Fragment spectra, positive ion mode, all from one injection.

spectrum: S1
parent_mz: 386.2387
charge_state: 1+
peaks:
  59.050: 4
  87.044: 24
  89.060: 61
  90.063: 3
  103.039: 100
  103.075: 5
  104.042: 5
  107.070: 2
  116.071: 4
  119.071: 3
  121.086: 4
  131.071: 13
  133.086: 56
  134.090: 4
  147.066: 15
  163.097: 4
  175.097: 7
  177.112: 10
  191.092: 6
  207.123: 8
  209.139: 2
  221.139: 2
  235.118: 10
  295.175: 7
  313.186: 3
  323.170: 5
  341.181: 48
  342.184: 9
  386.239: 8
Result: Ion C16H36NO9+, likely [M+NH4]+ of C16H32O9; structure open. Retention 2.2 min.
Chance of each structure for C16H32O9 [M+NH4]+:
  CCOC(=O)COCCOCCOCCOCCOCCOCCO (14%)
  something else (86%)
Peak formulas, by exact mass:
  m/z 59.050 C3H7O+
  m/z 87.044 C4H7O2+
  m/z 89.060 C4H9O2+
  m/z 103.039 C4H7O3+
  m/z 103.075 C5H11O2+
  m/z 121.086 C5H13O3+
  m/z 131.071 C6H11O3+
  m/z 133.086 C6H13O3+
  m/z 147.066 C6H11O4+
  m/z 163.097 C7H15O4+
  m/z 175.097 C8H15O4+
  m/z 177.112 C8H17O4+
  m/z 191.092 C8H15O5+
  m/z 207.123 C9H19O5+
  m/z 295.175 C13H27O7+ (loss of C3H9NO2)
  m/z 323.170 C14H27O8+ (loss of C2H9NO)
  m/z 341.181 C14H29O9+ (loss of C2H7N)
  m/z 386.239 precursor

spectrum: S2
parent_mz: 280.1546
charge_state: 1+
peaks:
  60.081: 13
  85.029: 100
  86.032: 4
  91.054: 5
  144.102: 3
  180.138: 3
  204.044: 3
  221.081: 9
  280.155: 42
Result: C15H22NO4, seen as [M]+. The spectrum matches Phenylacetyl-carnitine, C[N+](C)(C)CC(CC(=O)O)OC(=O)Cc1ccccc1 (MSI level 2). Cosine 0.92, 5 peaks. Retention 2.3 min.
Peak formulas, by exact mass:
  m/z 60.081 C3H10N+ protonated trimethylamine
  m/z 85.029 C4H5O2+ acylcarnitine marker
  m/z 91.054 C7H7+ benzyl/tropylium
  m/z 144.102 C7H14NO2+
  m/z 221.081 C12H13O4+ (*CC(CC(=O)O)OC(=O)Cc1ccccc1)
  m/z 280.155 precursor

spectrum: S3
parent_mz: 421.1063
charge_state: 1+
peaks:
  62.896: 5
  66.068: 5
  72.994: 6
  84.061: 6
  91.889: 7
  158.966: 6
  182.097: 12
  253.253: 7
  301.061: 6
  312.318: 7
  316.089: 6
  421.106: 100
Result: Not annotated. Retention 2.3 min.

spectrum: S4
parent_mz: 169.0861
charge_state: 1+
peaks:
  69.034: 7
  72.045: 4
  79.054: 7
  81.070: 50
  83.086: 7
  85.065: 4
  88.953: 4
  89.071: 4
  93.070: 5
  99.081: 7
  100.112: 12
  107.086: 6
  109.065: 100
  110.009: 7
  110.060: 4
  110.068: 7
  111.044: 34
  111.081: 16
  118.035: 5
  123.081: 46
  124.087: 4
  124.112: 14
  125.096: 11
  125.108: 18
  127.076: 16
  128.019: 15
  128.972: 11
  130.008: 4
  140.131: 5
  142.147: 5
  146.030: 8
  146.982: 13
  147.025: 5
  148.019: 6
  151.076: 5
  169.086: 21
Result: Ion C9H13O3+, likely [M+H]+ of C9H12O3; structure open. Retention 2.3 min.
Chance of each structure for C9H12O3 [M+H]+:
  3,5-dimethyl-5-(2-oxopropyl)furan-2-one, CC(=O)CC1(C)C=C(C)C(=O)O1 (10%)
  3-methyl-2-(3-oxobutyl)-2H-furan-5-one, CC(=O)CCC1OC(=O)C=C1C (9%)
  CC(=O)CCC1=C(C)COC1=O (in silico) (6%)
  something else (75%)
Peak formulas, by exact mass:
  m/z 69.034 C4H5O+
  m/z 79.054 C6H7+ (loss of C3H6O3)
  m/z 81.070 C6H9+ (loss of C3H4O3)
  m/z 83.086 C6H11+ (loss of C3H2O3)
  m/z 93.070 C7H9+ (loss of C2H4O3)
  m/z 99.081 C6H11O+ (loss of C3H2O2)
  m/z 107.086 C8H11+ (loss of CH2O3)
  m/z 109.065 C7H9O+ (loss of C2H4O2)
  m/z 111.044 C6H7O2+ (loss of C3H6O)
  m/z 111.081 C7H11O+ (loss of C2H2O2)
  m/z 123.081 C8H11O+ (loss of CH2O2)
  m/z 125.096 C8H13O+ (loss of CO2)
  m/z 127.076 C7H11O2+ (loss of C2H2O)
  m/z 151.076 C9H11O2+ (loss of H2O)
  m/z 169.086 precursor

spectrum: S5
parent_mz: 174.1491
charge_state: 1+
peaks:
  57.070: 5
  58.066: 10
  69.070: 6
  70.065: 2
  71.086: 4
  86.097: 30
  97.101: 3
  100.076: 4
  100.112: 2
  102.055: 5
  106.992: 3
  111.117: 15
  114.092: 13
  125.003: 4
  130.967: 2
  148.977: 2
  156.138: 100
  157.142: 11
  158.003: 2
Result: Ion C9H20NO2+, likely [M+H]+ of C9H19NO2; structure open. Retention 2.4 min.
Peak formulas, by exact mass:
  m/z 57.070 C4H9+
  m/z 58.066 C3H8N+
  m/z 69.070 C5H9+
  m/z 86.097 C5H12N+ (loss of C4H8O2)
  m/z 100.076 C5H10NO+ (loss of C4H10O)
  m/z 102.055 C4H8NO2+ (loss of C5H12)
  m/z 111.117 C8H15+ (loss of CH5NO2)
  m/z 114.092 C6H12NO+ (loss of C3H8O)
  m/z 156.138 C9H18NO+ (loss of H2O)

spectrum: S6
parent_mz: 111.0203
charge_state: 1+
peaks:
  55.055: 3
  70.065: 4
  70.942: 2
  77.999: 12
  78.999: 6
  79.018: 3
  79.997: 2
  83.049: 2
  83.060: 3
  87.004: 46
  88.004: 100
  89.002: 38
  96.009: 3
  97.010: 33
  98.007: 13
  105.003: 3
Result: Unknown. Retention 2.4 min.

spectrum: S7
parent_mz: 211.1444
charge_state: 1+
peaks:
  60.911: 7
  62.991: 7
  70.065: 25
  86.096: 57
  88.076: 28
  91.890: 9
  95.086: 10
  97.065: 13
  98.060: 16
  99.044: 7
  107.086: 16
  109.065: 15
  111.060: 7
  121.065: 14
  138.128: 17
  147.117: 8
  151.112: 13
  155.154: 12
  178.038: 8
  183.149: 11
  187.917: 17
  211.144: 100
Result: Ion C11H19N2O2+, likely [M+H]+ of C11H18N2O2; structure open. Likely class: Carboxylic acids and derivatives. Retention 2.4 min.
Chance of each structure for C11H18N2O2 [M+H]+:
  Cyclo(proline-leucine), CC(C)CC1NC(=O)C2CCCN2C1=O (44%)
  CC(C)CC1C(=O)NC2CCCN2C1=O (4%)
  something else (52%)
Peak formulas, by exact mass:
  m/z 70.065 C4H8N+
  m/z 86.096 C5H12N+
  m/z 88.076 C4H10NO+
  m/z 95.086 C7H11+
  m/z 97.065 C6H9O+
  m/z 98.060 C5H8NO+
  m/z 99.044 C5H7O2+
  m/z 107.086 C8H11+
  m/z 109.065 C7H9O+
  m/z 121.065 C8H9O+ (loss of C3H10N2O)
  m/z 138.128 C9H16N+ (loss of C2H3NO2)
  m/z 151.112 C10H15O+ (loss of CH4N2O)
  m/z 155.154 C9H19N2+ (loss of C2O2)
  m/z 183.149 C10H19N2O+ (loss of CO)
  m/z 211.144 precursor

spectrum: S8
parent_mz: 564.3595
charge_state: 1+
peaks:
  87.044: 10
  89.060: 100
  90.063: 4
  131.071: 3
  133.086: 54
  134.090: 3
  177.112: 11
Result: dodecaethylene glycol, C24H50O13, [M+NH4]+, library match (level 2). SMILES OCCOCCOCCOCCOCCOCCOCCOCCOCCOCCOCCOCCO. Class: Organic oxygen compounds / Organooxygen compounds. Retention 2.7 min.
Peak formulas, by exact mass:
  m/z 87.044 C4H7O2+
  m/z 89.060 C4H9O2+ (*CCOCCO)
  m/z 131.071 C6H11O3+
  m/z 133.086 C6H13O3+ (*CCOCCOCCO)
  m/z 177.112 C8H17O4+ (*CCOCCOCCOCCO)

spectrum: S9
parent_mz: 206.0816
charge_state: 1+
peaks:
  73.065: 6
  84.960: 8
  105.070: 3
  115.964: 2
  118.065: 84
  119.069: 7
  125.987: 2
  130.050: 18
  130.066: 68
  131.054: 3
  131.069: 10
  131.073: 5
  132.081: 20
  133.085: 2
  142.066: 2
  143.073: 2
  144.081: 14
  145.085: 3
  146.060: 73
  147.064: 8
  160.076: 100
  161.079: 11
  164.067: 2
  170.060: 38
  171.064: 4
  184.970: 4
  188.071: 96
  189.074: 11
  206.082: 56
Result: [M+H]+ of Indolelactic acid (C11H11NO3); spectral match. O=C(O)C(O)Cc1c[nH]c2ccccc12. (Organoheterocyclic compounds / Indoles and derivatives). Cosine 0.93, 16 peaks. Retention 2.7 min.
Peak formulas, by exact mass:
  m/z 118.065 C8H8N+ (*c1c[nH]c2ccccc12)
  m/z 130.066 C9H8N+ indolylmethyl (quinolinium)
  m/z 132.081 C9H10N+ (*Cc1c[nH]c2ccccc12)
  m/z 142.066 C10H8N+ (loss of CH2O2 + H2O)
  m/z 144.081 C10H10N+ (loss of CH2O3)
  m/z 146.060 C9H8NO+ (loss of C2H4O2)
  m/z 160.076 C10H10NO+ (loss of CH2O2)
  m/z 170.060 C11H8NO+ (loss of 2 H2O)
  m/z 188.071 C11H10NO2+ (loss of H2O)
  m/z 206.082 precursor

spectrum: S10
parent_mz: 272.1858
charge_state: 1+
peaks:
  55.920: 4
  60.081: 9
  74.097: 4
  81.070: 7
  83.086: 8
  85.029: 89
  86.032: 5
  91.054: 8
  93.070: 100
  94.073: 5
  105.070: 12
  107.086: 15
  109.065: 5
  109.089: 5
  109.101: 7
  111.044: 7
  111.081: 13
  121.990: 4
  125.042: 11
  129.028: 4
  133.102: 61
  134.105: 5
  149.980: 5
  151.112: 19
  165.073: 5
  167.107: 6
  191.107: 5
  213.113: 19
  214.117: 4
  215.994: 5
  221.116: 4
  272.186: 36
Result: Lipid: CAR 7:1 (C14H25NO4, [M+H]+). Retention 2.8 min.
Peak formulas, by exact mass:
  m/z 60.081 C3H10N+
  m/z 74.097 C4H12N+
  m/z 81.070 C6H9+
  m/z 83.086 C6H11+
  m/z 85.029 C4H5O2+
  m/z 91.054 C7H7+
  m/z 93.070 C7H9+
  m/z 105.070 C8H9+
  m/z 107.086 C8H11+
  m/z 109.065 C7H9O+
  m/z 109.101 C8H13+
  m/z 111.044 C6H7O2+
  m/z 111.081 C7H11O+
  m/z 133.102 C10H13+
  m/z 151.112 C10H15O+
  m/z 167.107 C10H15O2+
  m/z 191.107 C12H15O2+ (loss of C2H11NO2)
  m/z 213.113 C11H17O4+ (loss of C3H9N)
  m/z 272.186 precursor

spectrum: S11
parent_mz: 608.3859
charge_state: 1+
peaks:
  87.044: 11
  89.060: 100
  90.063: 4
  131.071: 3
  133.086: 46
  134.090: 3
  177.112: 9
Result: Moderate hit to HO-PEG13-OH, O(CCOCCOCCOCCOCCOCCO)CCOCCOCCOCCOCCOCCOCCO; C26H54O14 as [M+NH4]+. The formula is firmer than the structure. Retention 2.8 min.
Peak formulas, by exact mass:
  m/z 87.044 C4H7O2+
  m/z 89.060 C4H9O2+
  m/z 133.086 C6H13O3+
  m/z 177.112 C8H17O4+

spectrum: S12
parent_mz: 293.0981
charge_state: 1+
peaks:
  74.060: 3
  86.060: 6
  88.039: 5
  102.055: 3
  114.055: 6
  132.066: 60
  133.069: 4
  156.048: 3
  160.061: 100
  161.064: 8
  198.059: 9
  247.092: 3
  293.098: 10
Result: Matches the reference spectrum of EDTA. Formula C10H16N2O8, ion [M+H]+, structure N(CCN(CC(=O)O)CC(=O)O)(CC(=O)O)CC(=O)O. Stereochemistry is not determined. (Organic acids and derivatives / Carboxylic acids and derivatives). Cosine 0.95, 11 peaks. Retention 2.8 min.
Peak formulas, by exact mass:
  m/z 74.060 C3H8NO+
  m/z 86.060 C4H8NO+
  m/z 88.039 C3H6NO2+
  m/z 102.055 C4H8NO2+
  m/z 114.055 C5H8NO2+
  m/z 132.066 C5H10NO3+
  m/z 160.061 C6H10NO4+ (*CCN(CC(=O)O)CC(=O)O)
  m/z 247.092 C9H15N2O6+ (loss of CH2O2)
  m/z 293.098 precursor

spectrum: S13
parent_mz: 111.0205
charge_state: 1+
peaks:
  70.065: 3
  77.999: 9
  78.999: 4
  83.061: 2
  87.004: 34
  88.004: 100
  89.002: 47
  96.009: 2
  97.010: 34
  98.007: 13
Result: Not annotated. Retention 2.8 min.

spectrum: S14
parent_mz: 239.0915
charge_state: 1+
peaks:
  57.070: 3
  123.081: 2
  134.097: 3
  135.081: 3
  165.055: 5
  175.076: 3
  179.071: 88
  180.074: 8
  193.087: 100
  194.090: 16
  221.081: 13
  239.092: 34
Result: Ion C12H15O5+, likely [M+H]+ of C12H14O5; structure open. Retention 2.8 min.
Chance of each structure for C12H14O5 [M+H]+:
  3-carboxy-4-methyl-5-propylene-2-furanpropanoic acid, CC=Cc1oc(CCC(=O)O)c(C(=O)O)c1C (35%)
  3,4-dimethyl-5-carboxyethyl-2-furanacrylic acid, Cc1c(C=CC(=O)O)oc(CCC(=O)O)c1C (14%)
  CC1=CC(=O)C(CC(=O)O)(CC(=O)O)C(C)=C1 (4%)
  CC1=CC=C(C)C(CC(=O)O)(CC(=O)O)C1=O (3%)
  something else (44%)
Peak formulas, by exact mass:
  m/z 165.055 C9H9O3+ (loss of C3H6O2)
  m/z 179.071 C10H11O3+ (loss of C2H4O2)
  m/z 193.087 C11H13O3+ (loss of CH2O2)
  m/z 221.081 C12H13O4+ (loss of H2O)
  m/z 239.092 precursor

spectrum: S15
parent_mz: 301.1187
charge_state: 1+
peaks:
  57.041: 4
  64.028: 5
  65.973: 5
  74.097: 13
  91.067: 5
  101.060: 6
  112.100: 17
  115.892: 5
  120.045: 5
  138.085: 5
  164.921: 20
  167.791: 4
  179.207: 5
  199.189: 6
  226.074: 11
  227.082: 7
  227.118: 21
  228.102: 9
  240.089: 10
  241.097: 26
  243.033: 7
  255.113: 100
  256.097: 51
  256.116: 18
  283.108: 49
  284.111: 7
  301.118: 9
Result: Ion C16H17N2O4+, likely [M+H]+ of C16H16N2O4; structure open. Retention 3.0 min.
Chance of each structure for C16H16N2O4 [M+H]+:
  CCc1cc(=O)n(C)c2c1C(=O)C1=C(NC(O)C=C1C)C2=O (7%)
  CCN1C2=C(C(=O)c3c(C)cc(=O)[nH]c3C2=O)C(C)=CC1O (4%)
  something else (89%)
Peak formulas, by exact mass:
  m/z 101.060 C5H9O2+
  m/z 120.045 C7H6NO+
  m/z 226.074 C13H10N2O2+•
  m/z 227.082 C13H11N2O2+ (loss of C3H6O2)
  m/z 227.118 C14H15N2O+ (loss of C2H2O3)
  m/z 228.102 C14H14NO2+ (loss of C2H3NO2)
  m/z 240.089 C14H12N2O2+•
  m/z 241.097 C14H13N2O2+ (loss of C2H4O2)
  m/z 255.113 C15H15N2O2+ (loss of CH2O2)
  m/z 256.097 C15H14NO3+ (loss of CH3NO)
  m/z 283.108 C16H15N2O3+ (loss of H2O)
  m/z 301.118 precursor

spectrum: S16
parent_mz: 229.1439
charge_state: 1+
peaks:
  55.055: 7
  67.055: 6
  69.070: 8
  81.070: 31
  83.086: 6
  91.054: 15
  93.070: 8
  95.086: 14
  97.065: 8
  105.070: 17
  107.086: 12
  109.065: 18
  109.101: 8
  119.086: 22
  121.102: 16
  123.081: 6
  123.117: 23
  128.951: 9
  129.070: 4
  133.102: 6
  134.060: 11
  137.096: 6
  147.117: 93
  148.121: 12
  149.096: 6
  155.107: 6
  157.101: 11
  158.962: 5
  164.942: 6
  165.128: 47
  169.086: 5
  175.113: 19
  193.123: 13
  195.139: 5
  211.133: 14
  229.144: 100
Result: Level 3: C12H20O4 | [M+H]+ | FA 12:2;O2 or isomer. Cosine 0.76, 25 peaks. Retention 3.1 min.
Peak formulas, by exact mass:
  m/z 55.055 C4H7+
  m/z 67.055 C5H7+
  m/z 69.070 C5H9+
  m/z 81.070 C6H9+
  m/z 83.086 C6H11+
  m/z 91.054 C7H7+
  m/z 93.070 C7H9+
  m/z 95.086 C7H11+
  m/z 97.065 C6H9O+
  m/z 105.070 C8H9+
  m/z 107.086 C8H11+
  m/z 109.065 C7H9O+
  m/z 109.101 C8H13+
  m/z 119.086 C9H11+
  m/z 121.102 C9H13+
  m/z 123.081 C8H11O+
  m/z 123.117 C9H15+
  m/z 129.070 C10H9+
  m/z 133.102 C10H13+ (loss of C2H8O4)
  m/z 147.117 C11H15+ (loss of CH6O4)
  m/z 157.101 C12H13+ (loss of H8O4)
  m/z 165.128 C11H17O+ (loss of CH2O2 + H2O)
  m/z 175.113 C12H15O+ (loss of 3 H2O)
  m/z 193.123 C12H17O2+ (loss of 2 H2O)
  m/z 229.144 precursor

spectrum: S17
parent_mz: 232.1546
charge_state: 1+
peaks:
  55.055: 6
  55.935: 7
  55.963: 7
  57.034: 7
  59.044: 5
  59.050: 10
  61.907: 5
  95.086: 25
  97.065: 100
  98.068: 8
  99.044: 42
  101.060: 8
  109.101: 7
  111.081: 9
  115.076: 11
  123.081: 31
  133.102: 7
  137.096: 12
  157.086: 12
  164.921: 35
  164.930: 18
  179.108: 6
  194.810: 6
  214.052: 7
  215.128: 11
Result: Ion C11H22NO4+, likely [M+NH4]+ of C11H18O4; structure open. Retention 3.1 min.
Peak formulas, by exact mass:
  m/z 55.055 C4H7+
  m/z 57.034 C3H5O+
  m/z 59.050 C3H7O+
  m/z 95.086 C7H11+
  m/z 97.065 C6H9O+
  m/z 99.044 C5H7O2+
  m/z 101.060 C5H9O2+
  m/z 109.101 C8H13+
  m/z 111.081 C7H11O+
  m/z 115.076 C6H11O2+
  m/z 123.081 C8H11O+
  m/z 133.102 C10H13+ (loss of CH9NO4)
  m/z 137.096 C9H13O+ (loss of C2H9NO3)
  m/z 157.086 C8H13O3+ (loss of C3H9NO)
  m/z 179.108 C11H15O2+ (loss of 2 H2O + NH3)
  m/z 215.128 C11H19O4+ (loss of NH3)

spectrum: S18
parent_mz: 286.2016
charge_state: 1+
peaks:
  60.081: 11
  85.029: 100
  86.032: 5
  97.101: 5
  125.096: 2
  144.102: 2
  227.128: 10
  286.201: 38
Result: Ion formula C15H28NO4+; adduct and structure open. Retention 3.1 min.
Peak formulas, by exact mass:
  m/z 60.081 C3H10N+
  m/z 85.029 C4H5O2+
  m/z 97.101 C7H13+
  m/z 227.128 C12H19O4+ (loss of C3H9N)
  m/z 286.201 precursor

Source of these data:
Organism: Homo sapiens
MS platform: Q Exactive
Study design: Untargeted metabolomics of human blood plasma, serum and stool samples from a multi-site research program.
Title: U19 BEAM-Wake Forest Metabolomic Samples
